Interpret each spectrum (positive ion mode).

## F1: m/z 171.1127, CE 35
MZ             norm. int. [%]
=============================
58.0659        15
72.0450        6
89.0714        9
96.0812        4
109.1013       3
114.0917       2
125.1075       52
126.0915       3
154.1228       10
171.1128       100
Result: Composition C8H15N2O2+; not identified further. Confidence 0.99. Observed at 200 s.
Peak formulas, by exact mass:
171.1128 C8H15N2O2+ precursor
126.0915 C7H12NO+ (CH3NO lost)
125.1075 C7H13N2+ (CH2O2 lost)
114.0917 C6H12NO+ (C2H3NO lost)
96.0812 C6H10N+ (C2H5NO2 lost)
89.0714 C3H9N2O+ (C5H6O lost)
72.0450 C3H6NO+ (C5H9NO lost)
58.0659 C3H8N+

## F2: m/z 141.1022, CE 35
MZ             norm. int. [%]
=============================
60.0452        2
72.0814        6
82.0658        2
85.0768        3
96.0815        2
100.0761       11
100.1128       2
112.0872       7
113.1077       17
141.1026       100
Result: Composition C7H13N2O+; not identified further. Confidence 0.99. Observed at 202 s.
Peak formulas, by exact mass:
141.1026 C7H13N2O+ precursor
113.1077 C6H13N2+ (CO lost)
100.0761 C5H10NO+ (C2H3N lost)
96.0815 C6H10N+ (CH3NO lost)
85.0768 C4H9N2+ (C3H4O lost)
82.0658 C5H8N+ (C2H5NO lost)
72.0814 C4H10N+ (C3H3NO lost)
60.0452 C2H6NO+ (C5H7N lost)

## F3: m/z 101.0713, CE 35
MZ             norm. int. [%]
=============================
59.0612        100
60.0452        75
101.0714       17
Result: Composition C4H9N2O+; not identified further. Confidence 1.00. Observed at 206 s.
Peak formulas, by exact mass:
101.0714 C4H9N2O+ precursor
60.0452 C2H6NO+ (C2H3N lost)
59.0612 C2H7N2+ (C2H2O lost)

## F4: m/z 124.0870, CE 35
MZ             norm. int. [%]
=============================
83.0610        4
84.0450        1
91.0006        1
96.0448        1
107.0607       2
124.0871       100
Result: Composition C6H10N3+; not identified further. Confidence 1.00. Observed at 208 s.
Peak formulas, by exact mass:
124.0871 C6H10N3+ precursor
107.0607 C6H7N2+ (NH3 lost)
83.0610 C4H7N2+ (C2H3N lost)

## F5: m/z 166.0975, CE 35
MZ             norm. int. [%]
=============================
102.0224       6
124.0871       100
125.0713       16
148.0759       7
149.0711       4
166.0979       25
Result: Likely formula C8H11N3O ([M+H]+, ion C8H12N3O+). Likely class: Organonitrogen compounds. Confidence 0.96. Observed at 209 s.
Peak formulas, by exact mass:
166.0979 C8H12N3O+ precursor
149.0711 C8H9N2O+ (NH3 lost)
125.0713 C6H9N2O+ (C2H3N lost)
124.0871 C6H10N3+ (C2H2O lost)
Candidates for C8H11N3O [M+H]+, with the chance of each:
0.08 N-(2,5-dimethylpyrimidin-4-yl)acetamide, CC(=O)Nc1nc(C)ncc1C (in silico)
0.06 N-(2,6-dimethylpyrimidin-4-yl)acetamide, CC(=O)Nc1cc(C)nc(C)n1 (in silico)
0.06 N-(4,6-dimethylpyrimidin-2-yl)acetamide, CC(=O)Nc1nc(C)cc(C)n1
0.80 none of these

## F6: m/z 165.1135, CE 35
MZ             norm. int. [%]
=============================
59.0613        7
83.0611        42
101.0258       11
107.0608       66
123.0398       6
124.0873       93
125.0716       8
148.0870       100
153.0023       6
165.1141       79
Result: Composition C8H13N4+; not identified further. Confidence 1.00. Observed at 210 s.
Peak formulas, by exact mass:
165.1141 C8H13N4+ precursor
148.0870 C8H10N3+ (NH3 lost)
124.0873 C6H10N3+ (C2H3N lost)
107.0608 C6H7N2+ (C2H6N2 lost)
83.0611 C4H7N2+ (C4H6N2 lost)
59.0613 C2H7N2+

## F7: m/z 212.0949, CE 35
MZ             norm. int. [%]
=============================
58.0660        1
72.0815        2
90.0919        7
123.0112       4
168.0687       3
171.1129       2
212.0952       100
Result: Composition C7H18NO4S+; not identified further. Likely class: Organic sulfonic acids and derivatives. Confidence 1.00. Observed at 218 s.
Peak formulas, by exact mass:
212.0952 C7H18NO4S+ precursor
168.0687 C5H14NO3S+ (C2H4O lost)
123.0112 C3H7O3S+ (C4H11NO lost)
90.0919 C4H12NO+
72.0815 C4H10N+
58.0660 C3H8N+
Candidates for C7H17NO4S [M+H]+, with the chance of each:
0.30 C[N+](C)(CCO)CCCS(=O)(=O)[O-]
0.70 none of these

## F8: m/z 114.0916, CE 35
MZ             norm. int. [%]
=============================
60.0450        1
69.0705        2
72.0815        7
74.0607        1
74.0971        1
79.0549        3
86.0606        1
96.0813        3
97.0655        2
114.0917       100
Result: Composition C6H12NO+; not identified further. Confidence 1.00. Observed at 220 s.
Peak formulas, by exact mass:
114.0917 C6H12NO+ precursor
97.0655 C6H9O+ (NH3 lost)
96.0813 C6H10N+ (H2O lost)
86.0606 C4H8NO+ (C2H4 lost)
79.0549 C6H7+ (H2O + NH3 lost)
74.0607 C3H8NO+ (C3H4 lost)
72.0815 C4H10N+ (C2H2O lost)
69.0705 C5H9+ (CH3NO lost)
60.0450 C2H6NO+ (C4H6 lost)

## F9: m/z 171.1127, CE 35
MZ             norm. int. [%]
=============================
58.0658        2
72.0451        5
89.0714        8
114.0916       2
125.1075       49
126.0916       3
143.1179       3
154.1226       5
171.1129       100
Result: Composition C8H15N2O2+; not identified further. Confidence 0.99. Observed at 222 s.
Peak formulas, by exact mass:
171.1129 C8H15N2O2+ precursor
143.1179 C7H15N2O+ (CO lost)
126.0916 C7H12NO+ (CH3NO lost)
125.1075 C7H13N2+ (CH2O2 lost)
114.0916 C6H12NO+ (C2H3NO lost)
89.0714 C3H9N2O+ (C5H6O lost)
72.0451 C3H6NO+ (C5H9NO lost)
58.0658 C3H8N+
Candidates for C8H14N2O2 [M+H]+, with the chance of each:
0.10 2-methyl-5-propan-2-yl-2,5-dihydropyrazine-3,6-diol, CC1N=C(O)C(C(C)C)N=C1O
0.05 1,5-diazecane-2,6-dione, O=C1CCCCNC(=O)CCN1
0.85 none of these

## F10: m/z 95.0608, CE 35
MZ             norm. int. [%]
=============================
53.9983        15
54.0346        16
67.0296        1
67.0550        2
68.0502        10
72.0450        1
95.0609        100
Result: Composition C5H7N2+; not identified further. Confidence 1.00. Observed at 222 s.
Peak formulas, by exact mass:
95.0609 C5H7N2+ precursor
68.0502 C4H6N+ (HCN lost)
67.0296 C3H3N2+ (C2H4 lost)
54.0346 C3H4N+ (C2H3N lost)

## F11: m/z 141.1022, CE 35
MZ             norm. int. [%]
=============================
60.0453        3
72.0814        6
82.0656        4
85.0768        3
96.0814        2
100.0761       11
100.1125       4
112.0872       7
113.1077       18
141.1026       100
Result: Composition C7H13N2O+; not identified further. Confidence 0.99. Observed at 224 s.
Peak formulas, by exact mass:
141.1026 C7H13N2O+ precursor
113.1077 C6H13N2+ (CO lost)
100.0761 C5H10NO+ (C2H3N lost)
96.0814 C6H10N+ (CH3NO lost)
85.0768 C4H9N2+ (C3H4O lost)
82.0656 C5H8N+ (C2H5NO lost)
72.0814 C4H10N+ (C3H3NO lost)
60.0453 C2H6NO+ (C5H7N lost)

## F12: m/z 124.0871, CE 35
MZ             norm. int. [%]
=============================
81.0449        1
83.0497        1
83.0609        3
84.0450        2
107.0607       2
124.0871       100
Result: Composition C6H10N3+; not identified further. Likely class: Diazines. Confidence 1.00. Observed at 230 s.
Peak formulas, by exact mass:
124.0871 C6H10N3+ precursor
107.0607 C6H7N2+ (NH3 lost)
83.0609 C4H7N2+ (C2H3N lost)
81.0449 C4H5N2+ (C2H5N lost)

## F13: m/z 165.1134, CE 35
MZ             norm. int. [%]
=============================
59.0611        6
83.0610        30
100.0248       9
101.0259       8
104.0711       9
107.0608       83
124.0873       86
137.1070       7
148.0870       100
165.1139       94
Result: Composition C8H13N4+; not identified further. Confidence 1.00. Observed at 232 s.
Peak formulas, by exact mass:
165.1139 C8H13N4+ precursor
148.0870 C8H10N3+ (NH3 lost)
124.0873 C6H10N3+ (C2H3N lost)
107.0608 C6H7N2+ (C2H6N2 lost)
83.0610 C4H7N2+ (C4H6N2 lost)
59.0611 C2H7N2+

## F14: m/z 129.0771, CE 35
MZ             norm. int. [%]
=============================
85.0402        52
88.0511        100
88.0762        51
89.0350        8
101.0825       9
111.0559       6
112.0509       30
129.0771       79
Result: Composition C4H9N4O+; not identified further. Likely class: Carboxylic acids and derivatives. Confidence 0.96. Observed at 234 s.
Peak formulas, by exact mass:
129.0771 C4H9N4O+ precursor
112.0509 C4H6N3O+ (NH3 lost)
85.0402 C3H5N2O+ (CH4N2 lost)

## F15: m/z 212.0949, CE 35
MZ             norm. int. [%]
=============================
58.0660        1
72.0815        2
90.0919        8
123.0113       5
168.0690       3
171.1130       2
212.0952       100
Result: Composition C7H18NO4S+; not identified further. Likely class: Organic sulfonic acids and derivatives. Confidence 1.00. Observed at 240 s.
Peak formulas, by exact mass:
212.0952 C7H18NO4S+ precursor
168.0690 C5H14NO3S+ (C2H4O lost)
123.0113 C3H7O3S+ (C4H11NO lost)
90.0919 C4H12NO+
72.0815 C4H10N+
58.0660 C3H8N+
Candidates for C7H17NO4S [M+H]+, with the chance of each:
0.30 C[N+](C)(CCO)CCCS(=O)(=O)[O-]
0.70 none of these

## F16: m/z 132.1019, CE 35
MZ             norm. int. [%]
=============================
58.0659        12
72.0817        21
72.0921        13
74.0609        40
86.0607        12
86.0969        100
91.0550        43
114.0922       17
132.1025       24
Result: Likely formula C6H13NO2 ([M+H]+, ion C6H14NO2+). Confidence 0.92. Observed at 242 s.
Peak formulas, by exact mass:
132.1025 C6H14NO2+ precursor
114.0922 C6H12NO+ (H2O lost)
86.0969 C5H12N+ (CH2O2 lost)
86.0607 C4H8NO+ (C2H6O lost)
74.0609 C3H8NO+ (C3H6O lost)
72.0817 C4H10N+ (C2H4O2 lost)
58.0659 C3H8N+ (C3H6O2 lost)
Candidates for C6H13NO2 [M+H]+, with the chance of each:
0.13 Norleucine, CCCCC(N)C(=O)O
0.87 none of these

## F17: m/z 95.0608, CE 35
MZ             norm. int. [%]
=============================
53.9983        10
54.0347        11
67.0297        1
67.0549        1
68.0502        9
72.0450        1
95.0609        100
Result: Composition C5H7N2+; not identified further. Confidence 0.93. Observed at 244 s.
Peak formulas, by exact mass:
95.0609 C5H7N2+ precursor
68.0502 C4H6N+ (HCN lost)
67.0297 C3H3N2+ (C2H4 lost)
54.0347 C3H4N+ (C2H3N lost)

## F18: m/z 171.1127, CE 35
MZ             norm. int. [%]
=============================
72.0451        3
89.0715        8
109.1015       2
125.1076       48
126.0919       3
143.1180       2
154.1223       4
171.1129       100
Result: Composition C8H15N2O2+; not identified further. Confidence 0.99. Observed at 244 s.
Peak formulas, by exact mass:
171.1129 C8H15N2O2+ precursor
143.1180 C7H15N2O+ (CO lost)
126.0919 C7H12NO+ (CH3NO lost)
125.1076 C7H13N2+ (CH2O2 lost)
89.0715 C3H9N2O+ (C5H6O lost)
72.0451 C3H6NO+ (C5H9NO lost)
Candidates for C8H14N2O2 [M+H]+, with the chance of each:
0.10 2-methyl-5-propan-2-yl-2,5-dihydropyrazine-3,6-diol, CC1N=C(O)C(C(C)C)N=C1O
0.05 1,5-diazecane-2,6-dione, O=C1CCCCNC(=O)CCN1
0.85 none of these

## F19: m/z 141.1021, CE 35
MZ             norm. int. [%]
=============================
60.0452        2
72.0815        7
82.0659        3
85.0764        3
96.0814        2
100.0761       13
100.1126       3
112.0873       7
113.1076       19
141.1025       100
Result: Composition C7H13N2O+; not identified further. Confidence 0.99. Observed at 246 s.
Peak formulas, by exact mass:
141.1025 C7H13N2O+ precursor
113.1076 C6H13N2+ (CO lost)
100.0761 C5H10NO+ (C2H3N lost)
96.0814 C6H10N+ (CH3NO lost)
85.0764 C4H9N2+ (C3H4O lost)
82.0659 C5H8N+ (C2H5NO lost)
72.0815 C4H10N+ (C3H3NO lost)
60.0452 C2H6NO+ (C5H7N lost)

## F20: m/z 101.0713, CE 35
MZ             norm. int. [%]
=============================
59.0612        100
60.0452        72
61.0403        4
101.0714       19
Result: Composition C4H9N2O+; not identified further. Confidence 1.00. Observed at 250 s.
Peak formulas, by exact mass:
101.0714 C4H9N2O+ precursor
60.0452 C2H6NO+ (C2H3N lost)
59.0612 C2H7N2+ (C2H2O lost)

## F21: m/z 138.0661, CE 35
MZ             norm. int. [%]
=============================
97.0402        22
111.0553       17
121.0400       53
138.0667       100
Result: Composition C6H8N3O+; not identified further. Confidence 0.99. Observed at 250 s.
Peak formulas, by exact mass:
138.0667 C6H8N3O+ precursor
121.0400 C6H5N2O+ (NH3 lost)
111.0553 C5H7N2O+ (HCN lost)
97.0402 C4H5N2O+ (C2H3N lost)

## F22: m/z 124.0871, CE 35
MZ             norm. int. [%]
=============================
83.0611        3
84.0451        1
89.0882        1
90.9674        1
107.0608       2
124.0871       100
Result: Composition C6H10N3+; not identified further. Likely class: Diazines. Confidence 1.00. Observed at 252 s.
Peak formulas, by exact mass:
124.0871 C6H10N3+ precursor
107.0608 C6H7N2+ (NH3 lost)
83.0611 C4H7N2+ (C2H3N lost)

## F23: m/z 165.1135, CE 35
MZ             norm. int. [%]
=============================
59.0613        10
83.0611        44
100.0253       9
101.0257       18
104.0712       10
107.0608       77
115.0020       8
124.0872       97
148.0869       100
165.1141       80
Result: Composition C8H13N4+; not identified further. Confidence 1.00. Observed at 254 s.
Peak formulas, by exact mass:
165.1141 C8H13N4+ precursor
148.0869 C8H10N3+ (NH3 lost)
124.0872 C6H10N3+ (C2H3N lost)
107.0608 C6H7N2+ (C2H6N2 lost)
83.0611 C4H7N2+ (C4H6N2 lost)
59.0613 C2H7N2+

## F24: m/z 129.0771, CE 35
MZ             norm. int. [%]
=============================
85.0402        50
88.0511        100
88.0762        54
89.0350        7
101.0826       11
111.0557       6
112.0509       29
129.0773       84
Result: Composition C4H9N4O+; not identified further. Likely class: Carboxylic acids and derivatives. Confidence 0.96. Observed at 256 s.
Peak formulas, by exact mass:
129.0773 C4H9N4O+ precursor
112.0509 C4H6N3O+ (NH3 lost)
85.0402 C3H5N2O+ (CH4N2 lost)

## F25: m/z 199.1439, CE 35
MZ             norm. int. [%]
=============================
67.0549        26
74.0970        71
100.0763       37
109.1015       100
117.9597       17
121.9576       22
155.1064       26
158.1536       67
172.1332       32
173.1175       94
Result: Composition C10H19N2O2+; not identified further. Confidence 0.96. Observed at 258 s.
Peak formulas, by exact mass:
172.1332 C9H18NO2+ (HCN lost)
155.1064 C9H15O2+ (CH4N2 lost)
109.1015 C8H13+ (C2H6N2O2 lost)
100.0763 C5H10NO+ (C5H9NO lost)
74.0970 C4H12N+
67.0549 C5H7+

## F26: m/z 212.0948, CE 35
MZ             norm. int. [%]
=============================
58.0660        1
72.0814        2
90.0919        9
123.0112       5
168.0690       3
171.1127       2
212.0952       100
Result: Composition C7H18NO4S+; not identified further. Likely class: Organic sulfonic acids and derivatives. Confidence 1.00. Observed at 262 s.
Peak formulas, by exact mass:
212.0952 C7H18NO4S+ precursor
168.0690 C5H14NO3S+ (C2H4O lost)
123.0112 C3H7O3S+ (C4H11NO lost)
90.0919 C4H12NO+
72.0814 C4H10N+
58.0660 C3H8N+
Candidates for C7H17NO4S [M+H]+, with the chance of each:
0.30 C[N+](C)(CCO)CCCS(=O)(=O)[O-]
0.70 none of these

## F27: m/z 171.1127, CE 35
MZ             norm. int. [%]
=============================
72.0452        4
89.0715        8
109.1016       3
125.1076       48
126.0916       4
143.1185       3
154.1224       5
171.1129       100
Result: Composition C8H15N2O2+; not identified further. Confidence 0.99. Observed at 266 s.
Peak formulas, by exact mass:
171.1129 C8H15N2O2+ precursor
143.1185 C7H15N2O+ (CO lost)
126.0916 C7H12NO+ (CH3NO lost)
125.1076 C7H13N2+ (CH2O2 lost)
89.0715 C3H9N2O+ (C5H6O lost)
72.0452 C3H6NO+ (C5H9NO lost)
Candidates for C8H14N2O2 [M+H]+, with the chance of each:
0.10 2-methyl-5-propan-2-yl-2,5-dihydropyrazine-3,6-diol, CC1N=C(O)C(C(C)C)N=C1O
0.05 1,5-diazecane-2,6-dione, O=C1CCCCNC(=O)CCN1
0.85 none of these

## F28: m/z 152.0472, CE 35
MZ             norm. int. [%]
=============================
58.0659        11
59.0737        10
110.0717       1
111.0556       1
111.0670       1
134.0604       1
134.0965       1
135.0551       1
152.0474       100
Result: Composition C6H11KNO+; not identified further. Another ion of the same compound would help confirm this. Confidence 0.96. Observed at 268 s.
Peak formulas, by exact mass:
152.0474 C6H11KNO+ precursor
58.0659 C3H8N+ (C3H3KO lost)

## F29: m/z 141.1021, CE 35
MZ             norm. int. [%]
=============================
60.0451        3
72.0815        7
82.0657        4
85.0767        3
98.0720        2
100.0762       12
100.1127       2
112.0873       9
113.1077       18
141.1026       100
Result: Composition C7H13N2O+; not identified further. Confidence 0.99. Observed at 268 s.
Peak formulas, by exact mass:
141.1026 C7H13N2O+ precursor
113.1077 C6H13N2+ (CO lost)
100.0762 C5H10NO+ (C2H3N lost)
85.0767 C4H9N2+ (C3H4O lost)
82.0657 C5H8N+ (C2H5NO lost)
72.0815 C4H10N+ (C3H3NO lost)
60.0451 C2H6NO+ (C5H7N lost)

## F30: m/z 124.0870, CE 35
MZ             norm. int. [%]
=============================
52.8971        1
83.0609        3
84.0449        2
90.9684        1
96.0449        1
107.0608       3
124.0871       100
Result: Composition C6H10N3+; not identified further. Likely class: Diazines. Confidence 1.00. Observed at 273 s.
Peak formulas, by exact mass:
124.0871 C6H10N3+ precursor
107.0608 C6H7N2+ (NH3 lost)
83.0609 C4H7N2+ (C2H3N lost)

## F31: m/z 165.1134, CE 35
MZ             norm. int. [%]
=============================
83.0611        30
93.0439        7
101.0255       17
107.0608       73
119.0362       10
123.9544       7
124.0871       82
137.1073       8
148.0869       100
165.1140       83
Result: Composition C8H13N4+; not identified further. Confidence 1.00. Observed at 276 s.
Peak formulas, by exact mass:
165.1140 C8H13N4+ precursor
148.0869 C8H10N3+ (NH3 lost)
124.0871 C6H10N3+ (C2H3N lost)
107.0608 C6H7N2+ (C2H6N2 lost)
93.0439 C5H5N2+ (C3H8N2 lost)
83.0611 C4H7N2+ (C4H6N2 lost)

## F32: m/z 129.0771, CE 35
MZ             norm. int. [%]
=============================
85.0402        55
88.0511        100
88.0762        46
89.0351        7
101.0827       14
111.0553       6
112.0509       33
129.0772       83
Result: Composition C4H9N4O+; not identified further. Likely class: Carboxylic acids and derivatives. Confidence 0.96. Observed at 277 s.
Peak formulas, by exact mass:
129.0772 C4H9N4O+ precursor
112.0509 C4H6N3O+ (NH3 lost)
85.0402 C3H5N2O+ (CH4N2 lost)

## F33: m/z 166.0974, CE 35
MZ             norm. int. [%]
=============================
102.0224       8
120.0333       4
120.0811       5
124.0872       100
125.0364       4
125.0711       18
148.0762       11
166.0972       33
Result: Likely formula C8H11N3O ([M+H]+, ion C8H12N3O+). Likely class: Organonitrogen compounds. Confidence 0.96. Observed at 278 s.
Peak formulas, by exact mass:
166.0972 C8H12N3O+ precursor
125.0711 C6H9N2O+ (C2H3N lost)
124.0872 C6H10N3+ (C2H2O lost)
Candidates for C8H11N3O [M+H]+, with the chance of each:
0.08 N-(2,5-dimethylpyrimidin-4-yl)acetamide, CC(=O)Nc1nc(C)ncc1C (in silico)
0.06 N-(2,6-dimethylpyrimidin-4-yl)acetamide, CC(=O)Nc1cc(C)nc(C)n1 (in silico)
0.06 N-(4,6-dimethylpyrimidin-2-yl)acetamide, CC(=O)Nc1nc(C)cc(C)n1
0.80 none of these

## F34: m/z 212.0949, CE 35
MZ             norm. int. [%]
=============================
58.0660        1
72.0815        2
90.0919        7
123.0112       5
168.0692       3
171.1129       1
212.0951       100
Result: Composition C7H18NO4S+; not identified further. Likely class: Organic sulfonic acids and derivatives. Confidence 1.00. Observed at 283 s.
Peak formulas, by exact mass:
212.0951 C7H18NO4S+ precursor
168.0692 C5H14NO3S+ (C2H4O lost)
123.0112 C3H7O3S+ (C4H11NO lost)
90.0919 C4H12NO+
72.0815 C4H10N+
58.0660 C3H8N+
Candidates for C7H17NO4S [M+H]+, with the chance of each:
0.30 C[N+](C)(CCO)CCCS(=O)(=O)[O-]
0.70 none of these

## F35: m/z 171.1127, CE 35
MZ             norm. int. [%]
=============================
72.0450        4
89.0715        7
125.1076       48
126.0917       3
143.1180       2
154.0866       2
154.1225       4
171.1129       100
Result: Composition C8H15N2O2+; not identified further. Confidence 0.99. Observed at 287 s.
Peak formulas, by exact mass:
171.1129 C8H15N2O2+ precursor
154.0866 C8H12NO2+ (NH3 lost)
143.1180 C7H15N2O+ (CO lost)
126.0917 C7H12NO+ (CH3NO lost)
125.1076 C7H13N2+ (CH2O2 lost)
89.0715 C3H9N2O+ (C5H6O lost)
72.0450 C3H6NO+ (C5H9NO lost)
Candidates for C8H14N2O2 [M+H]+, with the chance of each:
0.10 2-methyl-5-propan-2-yl-2,5-dihydropyrazine-3,6-diol, CC1N=C(O)C(C(C)C)N=C1O
0.05 1,5-diazecane-2,6-dione, O=C1CCCCNC(=O)CCN1
0.85 none of these

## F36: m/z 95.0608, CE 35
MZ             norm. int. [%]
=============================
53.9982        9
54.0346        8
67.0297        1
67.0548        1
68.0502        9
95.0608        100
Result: Composition C5H7N2+; not identified further. Confidence 0.93. Observed at 288 s.
Peak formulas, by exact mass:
95.0608 C5H7N2+ precursor
68.0502 C4H6N+ (HCN lost)
67.0297 C3H3N2+ (C2H4 lost)
54.0346 C3H4N+ (C2H3N lost)

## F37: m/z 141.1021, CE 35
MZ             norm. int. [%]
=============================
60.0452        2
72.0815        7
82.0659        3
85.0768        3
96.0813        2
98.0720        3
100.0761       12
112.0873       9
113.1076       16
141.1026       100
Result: Composition C7H13N2O+; not identified further. Confidence 0.99. Observed at 290 s.
Peak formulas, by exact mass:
141.1026 C7H13N2O+ precursor
113.1076 C6H13N2+ (CO lost)
100.0761 C5H10NO+ (C2H3N lost)
96.0813 C6H10N+ (CH3NO lost)
85.0768 C4H9N2+ (C3H4O lost)
82.0659 C5H8N+ (C2H5NO lost)
72.0815 C4H10N+ (C3H3NO lost)
60.0452 C2H6NO+ (C5H7N lost)

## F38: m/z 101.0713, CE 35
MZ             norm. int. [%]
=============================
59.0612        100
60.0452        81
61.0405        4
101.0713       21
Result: Composition C4H9N2O+; not identified further. Confidence 1.00. Observed at 293 s.
Peak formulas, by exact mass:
101.0713 C4H9N2O+ precursor
60.0452 C2H6NO+ (C2H3N lost)
59.0612 C2H7N2+ (C2H2O lost)

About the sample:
Sample: blank or medium control
